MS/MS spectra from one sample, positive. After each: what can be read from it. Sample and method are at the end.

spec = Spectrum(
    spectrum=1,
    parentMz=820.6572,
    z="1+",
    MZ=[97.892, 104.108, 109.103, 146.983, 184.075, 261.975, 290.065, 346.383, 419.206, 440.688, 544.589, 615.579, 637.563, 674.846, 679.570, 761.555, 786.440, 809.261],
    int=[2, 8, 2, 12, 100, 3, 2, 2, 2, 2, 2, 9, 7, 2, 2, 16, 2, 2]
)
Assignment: No annotation. RT 1329 s.

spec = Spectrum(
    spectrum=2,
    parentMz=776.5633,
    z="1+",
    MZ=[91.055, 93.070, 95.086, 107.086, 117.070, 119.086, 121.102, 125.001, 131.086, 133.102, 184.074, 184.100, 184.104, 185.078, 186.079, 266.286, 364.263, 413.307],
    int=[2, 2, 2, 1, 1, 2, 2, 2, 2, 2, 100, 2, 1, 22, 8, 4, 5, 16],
    ann=["", "", "", "", "", "", "", "", "", "", "C5H15NO4P+", "", "", "", "", "", "C18H39NO4P+", "C27H41O3+"]
)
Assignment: Ion formula C45H79NO7P+; adduct and structure open. Likely class: Glycerophospholipids. RT 1262 s.

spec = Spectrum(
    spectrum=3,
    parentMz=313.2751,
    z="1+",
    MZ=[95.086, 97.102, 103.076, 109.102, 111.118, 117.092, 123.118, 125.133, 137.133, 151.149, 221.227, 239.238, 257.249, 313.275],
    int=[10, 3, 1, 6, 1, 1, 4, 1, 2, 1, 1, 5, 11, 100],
    ann=["C7H11+", "C7H13+", "C5H11O2+", "C8H13+", "C8H15+", "C6H13O2+ (loss of C13H24O)", "C9H15+ (loss of C10H22O3)", "C9H17+ (loss of C10H20O3)", "C10H17+ (loss of C9H20O3)", "C11H19+ (loss of C8H18O3)", "C16H29+ (loss of C3H8O3)", "C16H31O+ (loss of C3H6O2)", "C16H33O2+ (loss of C3H4O)", "C19H37O3+ precursor"]
)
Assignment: Ion formula C19H37O3+; adduct and structure open. Likely class: Glycerolipids. RT 1363 s.

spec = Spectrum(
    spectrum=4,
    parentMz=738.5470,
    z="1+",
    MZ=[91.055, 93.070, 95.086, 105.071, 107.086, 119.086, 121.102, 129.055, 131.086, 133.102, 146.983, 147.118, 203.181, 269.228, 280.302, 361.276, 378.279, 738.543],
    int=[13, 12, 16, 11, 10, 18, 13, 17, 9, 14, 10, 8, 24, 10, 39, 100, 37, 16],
    ann=["C7H7+", "C7H9+", "C7H11+", "C8H9+", "C8H11+", "C9H11+", "C9H13+", "C6H9O3+", "C10H11+", "C10H13+", "", "C11H15+", "C15H23+", "C20H29+", "C19H38N+", "C23H37O3+", "C19H41NO4P+", "C42H77NO7P+ precursor"]
)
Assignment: Ion formula C42H77NO7P+; adduct and structure open. Likely class: Glycerophospholipids. RT 1280 s.

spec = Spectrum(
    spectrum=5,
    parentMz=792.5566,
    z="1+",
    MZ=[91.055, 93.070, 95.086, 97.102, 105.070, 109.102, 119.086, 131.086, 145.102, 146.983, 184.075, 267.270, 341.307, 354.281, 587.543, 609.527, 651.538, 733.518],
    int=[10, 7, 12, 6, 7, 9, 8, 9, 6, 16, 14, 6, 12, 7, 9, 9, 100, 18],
    ann=["C7H7+", "C7H9+", "C7H11+", "C7H13+", "C8H9+", "C8H13+", "C9H11+", "C10H11+", "C11H13+", "", "C5H15NO4P+", "C18H35O+", "C21H41O3+", "C24H36NO+", "C39H71O3+", "C41H69O3+ (loss of C4H10NO5P)", "C43H71O4+ (loss of C2H8NO4P)", ""]
)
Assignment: Ion formula C45H79NO8P+; adduct and structure open. Likely class: Glycerophospholipids. RT 1258 s.

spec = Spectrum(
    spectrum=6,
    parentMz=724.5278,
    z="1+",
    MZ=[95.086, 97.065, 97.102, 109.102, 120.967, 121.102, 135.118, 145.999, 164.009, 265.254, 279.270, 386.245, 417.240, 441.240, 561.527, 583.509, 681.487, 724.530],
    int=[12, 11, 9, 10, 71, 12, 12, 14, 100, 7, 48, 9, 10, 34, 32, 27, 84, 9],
    ann=["C7H11+", "C6H9O+", "C7H13+", "C8H13+", "", "C9H13+", "C10H15+", "C2H6NNaO3P+", "C2H8NNaO4P+", "C18H33O+", "C19H35O+", "C18H38NNaO4P+", "C19H39NaO6P+", "C21H39NaO6P+", "C37H69O3+ (loss of C2H7NNaO4P)", "C37H68NaO3+ (loss of C2H8NO4P)", "C37H71NaO7P+ (loss of C2H5N)", "C39H76NNaO7P+ precursor"]
)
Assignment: Ion C39H76NNaO7P+, likely [M+Na]+ of C39H76NO7P; structure open. Likely class: Glycerophospholipids. RT 1318 s.

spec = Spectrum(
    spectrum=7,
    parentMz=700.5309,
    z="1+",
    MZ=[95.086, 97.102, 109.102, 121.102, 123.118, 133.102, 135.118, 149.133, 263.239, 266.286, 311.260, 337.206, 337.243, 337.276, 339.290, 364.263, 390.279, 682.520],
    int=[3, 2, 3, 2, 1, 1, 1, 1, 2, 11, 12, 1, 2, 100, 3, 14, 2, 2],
    ann=["C7H11+", "C7H13+", "C8H13+", "C9H13+", "C9H15+", "C10H13+", "C10H15+", "C11H17+", "C18H31O+", "C18H36N+", "C19H35O3+", "", "", "C21H37O3+", "C21H39O3+", "C18H39NO4P+", "", ""]
)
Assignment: [M+H]+ of PE O-34:3, C39H74NO7P; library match, given at the level the spectrum supports. (ether phosphatidylethanolamine). RT 1239 s.

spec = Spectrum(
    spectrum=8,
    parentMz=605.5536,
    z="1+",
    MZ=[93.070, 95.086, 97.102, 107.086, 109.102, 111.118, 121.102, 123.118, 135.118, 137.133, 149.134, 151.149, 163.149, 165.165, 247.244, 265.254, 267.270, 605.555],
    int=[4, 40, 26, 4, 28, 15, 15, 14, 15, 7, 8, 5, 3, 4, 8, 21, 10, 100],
    ann=["C7H9+", "C7H11+", "C7H13+", "C8H11+", "C8H13+", "C8H15+", "C9H13+", "C9H15+", "C10H15+", "C10H17+", "C11H17+", "C11H19+", "C12H19+", "C12H21+", "C18H31+", "C18H33O+", "C18H35O+", "C39H73O4+ precursor"]
)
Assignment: Ion formula C39H73O4+; adduct and structure open. Likely class: Glycerolipids. RT 1351 s.

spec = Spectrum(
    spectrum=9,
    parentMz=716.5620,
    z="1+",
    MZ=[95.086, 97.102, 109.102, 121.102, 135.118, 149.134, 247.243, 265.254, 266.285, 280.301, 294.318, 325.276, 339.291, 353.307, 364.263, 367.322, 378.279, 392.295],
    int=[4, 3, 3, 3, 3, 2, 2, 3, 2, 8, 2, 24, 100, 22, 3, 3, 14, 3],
    ann=["", "", "", "", "", "", "", "", "", "C19H38N+", "", "C20H37O3+", "C21H39O3+", "C22H41O3+", "", "", "C19H41NO4P+", ""]
)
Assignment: Ion C40H79NO7P+, likely [M+H]+ of C40H78NO7P; structure open. Likely class: Glycerophospholipids. RT 1357 s.

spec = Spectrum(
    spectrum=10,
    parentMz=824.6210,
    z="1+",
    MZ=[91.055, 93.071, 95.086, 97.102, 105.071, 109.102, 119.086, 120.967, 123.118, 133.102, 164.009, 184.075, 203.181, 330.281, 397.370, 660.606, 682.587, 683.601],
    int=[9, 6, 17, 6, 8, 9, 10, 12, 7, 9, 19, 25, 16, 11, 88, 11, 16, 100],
    ann=["C7H7+", "C7H9+", "C7H11+", "C7H13+", "C8H9+", "C8H13+", "C9H11+", "", "C9H15+", "C10H13+", "", "C5H15NO4P+", "C15H23+", "C22H36NO+", "C25H49O3+", "", "", "C45H79O4+ (loss of C2H8NO4P)"]
)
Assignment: Ion formula C47H87NO8P+; adduct and structure open. Likely class: Glycerophospholipids. RT 1425 s.

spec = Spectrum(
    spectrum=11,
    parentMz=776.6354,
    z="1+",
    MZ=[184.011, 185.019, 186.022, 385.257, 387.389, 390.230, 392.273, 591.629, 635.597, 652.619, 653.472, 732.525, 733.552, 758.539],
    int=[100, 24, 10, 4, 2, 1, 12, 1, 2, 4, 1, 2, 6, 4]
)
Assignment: No confident match or formula. RT 1288 s.

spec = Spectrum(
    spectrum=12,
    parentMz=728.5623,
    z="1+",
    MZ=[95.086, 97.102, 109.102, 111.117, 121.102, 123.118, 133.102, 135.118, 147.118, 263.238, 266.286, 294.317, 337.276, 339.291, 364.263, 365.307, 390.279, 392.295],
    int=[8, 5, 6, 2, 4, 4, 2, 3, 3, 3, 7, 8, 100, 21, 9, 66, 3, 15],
    ann=["C7H11+", "C7H13+", "C8H13+", "", "", "", "", "", "", "", "C18H36N+", "C20H40N+", "C21H37O3+", "C21H39O3+", "C18H39NO4P+", "C23H41O3+", "", "C20H43NO4P+"]
)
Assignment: Ion C41H79NO7P+, likely [M+H]+ of C41H78NO7P; structure open. Likely class: Glycerophospholipids. RT 1338 s.

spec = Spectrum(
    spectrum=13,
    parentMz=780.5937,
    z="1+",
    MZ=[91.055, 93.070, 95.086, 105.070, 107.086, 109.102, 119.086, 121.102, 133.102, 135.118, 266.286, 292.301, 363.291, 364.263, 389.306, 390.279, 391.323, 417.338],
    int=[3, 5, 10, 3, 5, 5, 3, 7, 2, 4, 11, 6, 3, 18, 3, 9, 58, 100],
    ann=["", "C7H9+", "C7H11+", "", "C8H11+", "C8H13+", "", "C9H13+", "", "C10H15+", "C18H36N+", "C20H38N+", "", "C18H39NO4P+", "", "C20H41NO4P+", "C25H43O3+", "C27H45O3+"]
)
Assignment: Ion formula C45H83NO7P+; adduct and structure open. Likely class: Glycerophospholipids. RT 1363 s.

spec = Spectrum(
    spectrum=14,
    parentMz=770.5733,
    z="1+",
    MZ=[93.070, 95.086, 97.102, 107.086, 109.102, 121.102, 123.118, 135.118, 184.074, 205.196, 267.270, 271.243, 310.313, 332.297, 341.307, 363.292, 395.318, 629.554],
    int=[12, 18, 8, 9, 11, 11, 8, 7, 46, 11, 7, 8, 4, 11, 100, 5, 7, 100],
    ann=["C7H9+", "C7H11+", "C7H13+", "C8H11+", "C8H13+", "C9H13+", "C9H15+", "C10H15+", "C5H15NO4P+", "C15H25+", "C18H35O+", "C20H31+", "", "C22H38NO+", "C21H41O3+", "C23H39O3+", "C24H43O4+", "C41H73O4+ (loss of C2H8NO4P)"]
)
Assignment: Ion formula C43H81NO8P+; adduct and structure open. Likely class: Glycerophospholipids. RT 1340 s.

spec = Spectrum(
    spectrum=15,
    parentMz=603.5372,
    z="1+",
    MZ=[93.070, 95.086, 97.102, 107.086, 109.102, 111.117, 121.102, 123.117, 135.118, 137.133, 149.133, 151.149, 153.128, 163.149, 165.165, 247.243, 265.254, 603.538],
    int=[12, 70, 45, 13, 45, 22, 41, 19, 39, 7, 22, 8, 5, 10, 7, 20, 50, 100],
    ann=["C7H9+", "C7H11+", "C7H13+", "C8H11+", "C8H13+", "C8H15+", "C9H13+", "C9H15+", "C10H15+", "C10H17+", "C11H17+", "C11H19+", "C10H17O+", "C12H19+", "C12H21+", "C18H31+", "C18H33O+", "C39H71O4+ precursor"]
)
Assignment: Ion formula C39H71O4+; adduct and structure open. Likely class: Glycerolipids. RT 1269 s.

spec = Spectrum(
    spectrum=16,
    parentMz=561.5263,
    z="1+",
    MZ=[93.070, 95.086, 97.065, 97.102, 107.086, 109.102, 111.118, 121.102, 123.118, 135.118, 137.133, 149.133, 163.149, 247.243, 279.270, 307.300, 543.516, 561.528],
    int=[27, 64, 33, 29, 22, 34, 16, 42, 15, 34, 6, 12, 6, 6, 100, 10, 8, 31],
    ann=["C7H9+", "C7H11+", "C6H9O+", "C7H13+", "C8H11+", "C8H13+", "C8H15+", "C9H13+", "C9H15+", "C10H15+", "C10H17+", "C11H17+", "C12H19+", "C18H31+", "C19H35O+", "", "C37H67O2+ (loss of H2O)", "C37H69O3+ precursor"]
)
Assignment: Tentative composition C37H69O3+. RT 1320 s.

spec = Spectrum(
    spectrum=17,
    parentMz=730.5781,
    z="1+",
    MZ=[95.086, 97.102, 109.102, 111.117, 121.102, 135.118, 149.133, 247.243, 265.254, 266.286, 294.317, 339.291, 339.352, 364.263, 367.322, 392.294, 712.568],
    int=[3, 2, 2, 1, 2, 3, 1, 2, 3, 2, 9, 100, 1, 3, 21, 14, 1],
    ann=["", "", "", "", "", "", "", "", "", "", "C20H40N+", "C21H39O3+", "", "", "C23H43O3+", "C20H43NO4P+", ""]
)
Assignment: Ion formula C41H81NO7P+; adduct and structure open. Likely class: Glycerophospholipids. RT 1393 s.

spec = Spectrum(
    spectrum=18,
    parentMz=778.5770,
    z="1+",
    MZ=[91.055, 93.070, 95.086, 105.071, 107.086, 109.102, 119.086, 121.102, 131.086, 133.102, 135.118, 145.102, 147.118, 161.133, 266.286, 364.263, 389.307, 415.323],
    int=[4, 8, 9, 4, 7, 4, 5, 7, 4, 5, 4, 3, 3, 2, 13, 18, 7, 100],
    ann=["C7H7+", "C7H9+", "C7H11+", "C8H9+", "C8H11+", "C8H13+", "C9H11+", "C9H13+", "", "C10H13+", "", "", "", "", "C18H36N+", "C18H39NO4P+", "C25H41O3+", "C27H43O3+"]
)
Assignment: Ion formula C45H81NO7P+; adduct and structure open. Likely class: Glycerophospholipids. RT 1310 s.

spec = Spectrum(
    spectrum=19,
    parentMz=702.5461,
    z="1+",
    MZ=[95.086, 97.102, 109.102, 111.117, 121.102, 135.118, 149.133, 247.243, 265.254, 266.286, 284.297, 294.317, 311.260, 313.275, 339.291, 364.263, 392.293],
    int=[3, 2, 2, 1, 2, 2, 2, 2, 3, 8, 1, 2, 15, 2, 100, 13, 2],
    ann=["", "", "", "", "", "", "", "", "", "C18H36N+", "", "", "C19H35O3+", "", "C21H39O3+", "C18H39NO4P+", ""]
)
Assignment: Ion C39H77NO7P+, likely [M+H]+ of C39H76NO7P; structure open. Likely class: Glycerophospholipids. RT 1322 s.

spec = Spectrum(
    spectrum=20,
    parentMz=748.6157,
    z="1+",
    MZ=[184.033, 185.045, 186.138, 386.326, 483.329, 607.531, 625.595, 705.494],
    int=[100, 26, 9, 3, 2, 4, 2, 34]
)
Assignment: Unknown. RT 1300 s.

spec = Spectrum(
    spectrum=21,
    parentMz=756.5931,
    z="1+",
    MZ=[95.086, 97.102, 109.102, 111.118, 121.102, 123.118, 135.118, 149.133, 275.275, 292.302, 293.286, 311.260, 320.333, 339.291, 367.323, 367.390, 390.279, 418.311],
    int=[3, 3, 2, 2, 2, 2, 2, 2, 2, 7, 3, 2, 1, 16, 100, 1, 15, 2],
    ann=["", "", "", "", "", "", "", "", "", "C20H38N+", "", "", "", "C21H39O3+", "C23H43O3+", "", "C20H41NO4P+", ""]
)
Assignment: Ion formula C43H83NO7P+; adduct and structure open. Likely class: Glycerophospholipids. RT 1390 s.

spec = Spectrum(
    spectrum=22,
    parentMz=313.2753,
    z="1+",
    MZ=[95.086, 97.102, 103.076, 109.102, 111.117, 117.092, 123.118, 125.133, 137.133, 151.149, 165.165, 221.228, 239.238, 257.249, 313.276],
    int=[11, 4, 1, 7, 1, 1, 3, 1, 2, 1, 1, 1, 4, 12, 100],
    ann=["C7H11+", "C7H13+", "C5H11O2+", "C8H13+", "C8H15+", "C6H13O2+ (loss of C13H24O)", "C9H15+ (loss of C10H22O3)", "C9H17+ (loss of C10H20O3)", "C10H17+ (loss of C9H20O3)", "C11H19+ (loss of C8H18O3)", "C12H21+ (loss of C7H16O3)", "C16H29+ (loss of C3H8O3)", "C16H31O+ (loss of C3H6O2)", "C16H33O2+ (loss of C3H4O)", "C19H37O3+ precursor"]
)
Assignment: Ion formula C19H37O3+; adduct and structure open. Likely class: Glycerolipids. RT 1414 s.

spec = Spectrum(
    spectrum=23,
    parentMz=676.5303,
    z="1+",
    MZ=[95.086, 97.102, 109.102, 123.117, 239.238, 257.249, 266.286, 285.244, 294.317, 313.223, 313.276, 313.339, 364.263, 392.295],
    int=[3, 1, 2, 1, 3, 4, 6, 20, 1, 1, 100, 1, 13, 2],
    ann=["", "", "", "", "", "C16H33O2+", "C18H36N+", "C17H33O3+", "", "", "C19H37O3+", "", "C18H39NO4P+", ""]
)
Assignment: Ion C37H75NO7P+, likely [M+H]+ of C37H74NO7P; structure open. Likely class: Glycerophospholipids. RT 1313 s.

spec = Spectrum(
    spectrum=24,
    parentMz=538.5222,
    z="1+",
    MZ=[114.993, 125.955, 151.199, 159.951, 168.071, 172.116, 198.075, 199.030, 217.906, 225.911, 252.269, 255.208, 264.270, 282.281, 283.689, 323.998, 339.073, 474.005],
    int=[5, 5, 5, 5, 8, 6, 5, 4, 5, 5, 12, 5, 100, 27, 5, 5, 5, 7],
    ann=["", "", "", "", "", "", "", "", "", "", "", "", "C18H34N+", "C18H36NO+", "", "", "", ""]
)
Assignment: ceramide; Cer 18:1;O2/16:0; C34H67NO3; [M+H]+. RT 1259 s.

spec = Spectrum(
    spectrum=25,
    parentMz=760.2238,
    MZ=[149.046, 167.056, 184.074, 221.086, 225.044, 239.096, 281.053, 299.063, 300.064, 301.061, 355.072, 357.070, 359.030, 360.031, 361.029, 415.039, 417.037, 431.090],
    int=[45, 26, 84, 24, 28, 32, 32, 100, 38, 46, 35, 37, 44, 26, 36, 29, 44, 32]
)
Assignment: Unknown. RT 1380 s.

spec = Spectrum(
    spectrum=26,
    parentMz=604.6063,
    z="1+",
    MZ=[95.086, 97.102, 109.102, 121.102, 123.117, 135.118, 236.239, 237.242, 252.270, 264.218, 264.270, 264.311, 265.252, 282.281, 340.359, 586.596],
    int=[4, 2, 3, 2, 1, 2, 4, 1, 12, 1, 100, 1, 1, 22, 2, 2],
    ann=["", "", "", "", "", "", "", "", "C17H34N+", "", "C18H34N+", "", "", "C18H36NO+", "", ""]
)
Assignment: Lipid: Cer 18:1;O2/22:0 (C40H79NO3, [M+H-H2O]+). Double-bond positions are not determined. RT 1424 s.

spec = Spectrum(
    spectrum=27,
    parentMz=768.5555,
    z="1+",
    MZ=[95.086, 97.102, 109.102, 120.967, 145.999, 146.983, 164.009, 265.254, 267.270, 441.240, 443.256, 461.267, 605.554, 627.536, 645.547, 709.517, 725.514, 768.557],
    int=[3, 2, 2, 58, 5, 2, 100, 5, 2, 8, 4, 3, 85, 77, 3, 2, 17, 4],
    ann=["", "", "", "", "C2H6NNaO3P+", "", "C2H8NNaO4P+", "C18H33O+", "", "C21H39NaO6P+", "", "", "C39H73O4+ (loss of C2H7NNaO4P)", "C39H72NaO4+ (loss of C2H8NO4P)", "", "", "C39H75NaO8P+ (loss of C2H5N)", "C41H80NNaO8P+ precursor"]
)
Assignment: Lipid PE 36:1 (C41H80NO8P, [M+Na]+); chains and positions are not fixed. RT 1350 s.

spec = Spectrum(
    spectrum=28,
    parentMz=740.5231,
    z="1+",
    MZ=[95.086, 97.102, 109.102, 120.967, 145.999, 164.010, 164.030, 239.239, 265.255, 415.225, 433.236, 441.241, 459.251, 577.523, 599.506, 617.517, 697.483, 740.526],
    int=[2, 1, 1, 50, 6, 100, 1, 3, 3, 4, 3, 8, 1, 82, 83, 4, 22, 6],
    ann=["", "", "", "", "C2H6NNaO3P+", "C2H8NNaO4P+", "", "", "", "", "", "C21H39NaO6P+", "", "C37H69O4+ (loss of C2H7NNaO4P)", "C37H68NaO4+ (loss of C2H8NO4P)", "", "C37H71NaO8P+ (loss of C2H5N)", "C39H76NNaO8P+ precursor"]
)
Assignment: Ion C39H76NNaO8P+, likely [M+Na]+ of C39H76NO8P; structure open. Likely class: Glycerophospholipids. RT 1262 s.

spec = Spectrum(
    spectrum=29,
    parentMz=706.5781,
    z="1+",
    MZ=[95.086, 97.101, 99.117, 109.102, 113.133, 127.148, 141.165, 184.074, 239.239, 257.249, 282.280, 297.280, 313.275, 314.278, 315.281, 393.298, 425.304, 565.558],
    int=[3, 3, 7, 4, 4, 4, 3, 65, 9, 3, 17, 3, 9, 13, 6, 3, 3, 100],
    ann=["", "", "C7H15+", "C8H13+", "", "C9H19+", "", "C5H15NO4P+", "C16H31O+", "", "C18H36NO+", "", "C19H37O3+", "", "", "", "", "C37H73O3+ (loss of C2H8NO4P)"]
)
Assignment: Ion formula C39H81NO7P+; adduct and structure open. Likely class: Glycerophospholipids. RT 1395 s.

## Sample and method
Source: Homo sapiens
Mass spectrometer: LTQ Orbitrap Velos
Strain: HEK293T
Treatment: viral protein orf9b plasmid
Time: 48 h
Material: cells
Study: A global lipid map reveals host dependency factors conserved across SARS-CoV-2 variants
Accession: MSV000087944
